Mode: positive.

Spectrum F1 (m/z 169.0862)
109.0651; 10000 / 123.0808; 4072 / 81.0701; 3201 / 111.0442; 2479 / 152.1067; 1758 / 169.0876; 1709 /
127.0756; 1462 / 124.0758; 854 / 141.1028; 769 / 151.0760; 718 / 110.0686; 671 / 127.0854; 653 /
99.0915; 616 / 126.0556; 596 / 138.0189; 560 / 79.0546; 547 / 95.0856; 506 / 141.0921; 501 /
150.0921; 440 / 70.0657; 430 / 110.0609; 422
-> Ion C9H13O3+, likely [M+H]+ of C9H12O3; structure open. Retention time: 1.8 min.
Possible structures for C9H12O3 [M+H]+ (probability): 3-methyl-2-(3-oxobutyl)-2H-furan-5-one, CC(=O)CCC1OC(=O)C=C1C (0.22); 3,5-dimethyl-5-(2-oxopropyl)furan-2-one, CC(=O)CC1(C)C=C(C)C(=O)O1 (0.10); CC(=O)CCC1=C(C)COC1=O (in silico) (0.05); other (0.63)
Peak formulas, by exact mass: 79.0546 C6H7+ (loss of C3H6O3); 81.0701 C6H9+ (loss of C3H4O3); 95.0856 C7H11+ (loss of C2H2O3); 109.0651 C7H9O+ (loss of C2H4O2); 111.0442 C6H7O2+ (loss of C3H6O); 123.0808 C8H11O+ (loss of CH2O2); 127.0756 C7H11O2+ (loss of C2H2O); 141.0921 C8H13O2+ (loss of CO); 151.0760 C9H11O2+ (loss of H2O); 169.0876 C9H13O3+ precursor

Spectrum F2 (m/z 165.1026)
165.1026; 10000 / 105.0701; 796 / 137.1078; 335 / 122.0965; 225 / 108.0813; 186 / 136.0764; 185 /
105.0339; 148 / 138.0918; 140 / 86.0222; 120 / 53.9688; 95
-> Ion C9H13N2O+, likely [M+H]+ of C9H12N2O; structure open. Retention time: 1.8 min.
Possible structures for C9H12N2O [M+H]+ (probability): Phenethylurea, NC(=O)NCCc1ccccc1 (0.16); O=CNNCCc1ccccc1 (in silico) (0.15); other (0.69)
Peak formulas, by exact mass: 105.0339 C7H5O+ (loss of C2H8N2); 105.0701 C8H9+ (loss of CH4N2O); 108.0813 C7H10N+ (loss of C2H3NO); 122.0965 C8H12N+ (loss of HNCO); 136.0764 C8H10NO+ (loss of CH3N); 137.1078 C8H13N2+ (loss of CO); 138.0918 C8H12NO+ (loss of HCN); 165.1026 C9H13N2O+ precursor

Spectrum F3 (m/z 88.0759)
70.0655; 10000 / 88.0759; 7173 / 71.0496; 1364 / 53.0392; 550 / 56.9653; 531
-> Ion C4H10NO+, likely [M+H]+ of C4H9NO; structure open. Retention time: 1.8 min.
Possible structures for C4H9NO [M+H]+ (probability): 3-iminobutan-2-ol, CC(=N)C(C)O (0.12); 4-iminobutan-2-ol, CC(O)CC=N (0.08); 4-iminobutan-1-ol, N=CCCCO (0.05); other (0.75)
Peak formulas, by exact mass: 53.0392 C4H5+ (loss of H2O + NH3); 70.0655 C4H8N+ (loss of H2O); 71.0496 C4H7O+ (loss of NH3); 88.0759 C4H10NO+ precursor

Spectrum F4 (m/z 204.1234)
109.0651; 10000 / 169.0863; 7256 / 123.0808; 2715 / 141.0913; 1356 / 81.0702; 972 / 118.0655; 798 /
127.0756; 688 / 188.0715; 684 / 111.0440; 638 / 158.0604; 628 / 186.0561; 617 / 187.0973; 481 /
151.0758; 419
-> The ion is C9H18NO4+. Retention time: 1.8 min.
Peak formulas, by exact mass: 81.0702 C6H9+ (loss of C3H9NO4); 109.0651 C7H9O+ (loss of C2H9NO3); 111.0440 C6H7O2+ (loss of C3H11NO2); 123.0808 C8H11O+ (loss of CH7NO3); 127.0756 C7H11O2+ (loss of C2H7NO2); 141.0913 C8H13O2+ (loss of CH5NO2); 151.0758 C9H11O2+ (loss of 2 H2O + NH3); 169.0863 C9H13O3+ (loss of H2O + NH3); 187.0973 C9H15O4+ (loss of NH3)

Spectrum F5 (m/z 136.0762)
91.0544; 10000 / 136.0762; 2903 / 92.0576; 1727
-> The ion is C8H10NO+. Retention time: 1.8 min.
Peak formulas, by exact mass: 91.0544 C7H7+ (loss of CH3NO); 136.0762 C8H10NO+ precursor

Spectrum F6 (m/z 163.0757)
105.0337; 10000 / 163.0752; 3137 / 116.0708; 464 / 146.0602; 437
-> The ion is C10H11O2+. Retention time: 1.8 min.
Possible structures for C10H10O2 [M+H]+ (probability): Benzoylacetone, CC(=O)CC(=O)c1ccccc1 (0.48); Allyl benzoate, C=CCOC(=O)c1ccccc1 (0.10); other (0.42)
Peak formulas, by exact mass: 105.0337 C7H5O+ (loss of C3H6O); 163.0752 C10H11O2+ precursor

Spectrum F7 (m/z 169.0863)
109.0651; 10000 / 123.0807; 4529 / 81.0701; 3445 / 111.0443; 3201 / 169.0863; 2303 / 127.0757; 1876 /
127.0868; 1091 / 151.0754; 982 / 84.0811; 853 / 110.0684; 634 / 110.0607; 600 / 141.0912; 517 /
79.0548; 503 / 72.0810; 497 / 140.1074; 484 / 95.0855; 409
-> The ion is C9H13O3+. Retention time: 1.8 min.
Peak formulas, by exact mass: 79.0548 C6H7+ (loss of C3H6O3); 81.0701 C6H9+ (loss of C3H4O3); 95.0855 C7H11+ (loss of C2H2O3); 109.0651 C7H9O+ (loss of C2H4O2); 111.0443 C6H7O2+ (loss of C3H6O); 123.0807 C8H11O+ (loss of CH2O2); 127.0757 C7H11O2+ (loss of C2H2O); 141.0912 C8H13O2+ (loss of CO); 151.0754 C9H11O2+ (loss of H2O); 169.0863 C9H13O3+ precursor

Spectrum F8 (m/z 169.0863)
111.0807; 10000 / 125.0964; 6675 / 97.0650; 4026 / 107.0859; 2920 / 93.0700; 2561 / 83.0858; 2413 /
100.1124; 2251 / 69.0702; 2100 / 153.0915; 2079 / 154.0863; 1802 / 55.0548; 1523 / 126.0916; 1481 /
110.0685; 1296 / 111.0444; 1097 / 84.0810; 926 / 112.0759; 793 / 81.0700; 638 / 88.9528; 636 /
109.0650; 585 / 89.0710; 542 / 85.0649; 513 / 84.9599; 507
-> The ion is C9H13O3+. May be an in-source fragment. Retention time: 1.9 min.
Peak formulas, by exact mass: 55.0548 C4H7+ (loss of C5H6O3); 69.0702 C5H9+ (loss of C4H4O3); 81.0700 C6H9+ (loss of C3H4O3); 83.0858 C6H11+ (loss of C3H2O3); 85.0649 C5H9O+ (loss of C4H4O2); 93.0700 C7H9+ (loss of C2H4O3); 97.0650 C6H9O+ (loss of C3H4O2); 107.0859 C8H11+ (loss of CH2O3); 109.0650 C7H9O+ (loss of C2H4O2); 111.0444 C6H7O2+ (loss of C3H6O); 111.0807 C7H11O+ (loss of C2H2O2); 125.0964 C8H13O+ (loss of CO2)

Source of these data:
Organism: Homo sapiens
Mass spectrometer: Q Exactive
Study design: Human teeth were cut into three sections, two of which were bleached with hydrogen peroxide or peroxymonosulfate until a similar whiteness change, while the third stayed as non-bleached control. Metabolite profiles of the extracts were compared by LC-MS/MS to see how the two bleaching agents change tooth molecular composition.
Material: tooth crown (enamel and dentin)
Method: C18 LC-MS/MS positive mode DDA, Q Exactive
Treatment: hydrogen peroxide bleaching
Study: phase 3 300 human teeth samples
